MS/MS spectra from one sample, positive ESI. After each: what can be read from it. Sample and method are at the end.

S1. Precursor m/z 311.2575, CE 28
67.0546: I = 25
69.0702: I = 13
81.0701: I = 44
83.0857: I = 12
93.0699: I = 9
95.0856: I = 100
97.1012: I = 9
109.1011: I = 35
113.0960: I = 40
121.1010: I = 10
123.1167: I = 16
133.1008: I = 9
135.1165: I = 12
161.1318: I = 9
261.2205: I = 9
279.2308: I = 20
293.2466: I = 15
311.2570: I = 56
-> Fragment formulas: 95.0856 C7H11+, 81.0701 C6H9+. Composition C19H35O3+; not identified further. Likely class: Fatty Acyls.

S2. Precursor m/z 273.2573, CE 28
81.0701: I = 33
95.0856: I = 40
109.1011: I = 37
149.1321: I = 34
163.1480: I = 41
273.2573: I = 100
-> Main product ions: 163.1480 C12H19+, 149.1321 C11H17+, 109.1011 C8H13+, 95.0856 C7H11+, 81.0701 C6H9+. Composition C20H33+; not identified further.

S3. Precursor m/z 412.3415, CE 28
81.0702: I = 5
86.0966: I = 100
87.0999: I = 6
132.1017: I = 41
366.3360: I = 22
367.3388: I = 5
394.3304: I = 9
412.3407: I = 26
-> Fragments: 394.3304 C24H44NO3+, 366.3360 C23H44NO2+, 132.1017 C6H14NO2+, 86.0966 C5H12N+, 81.0702 C6H9+. Composition C24H46NO4+; not identified further. Likely class: Carboxylic acids and derivatives.
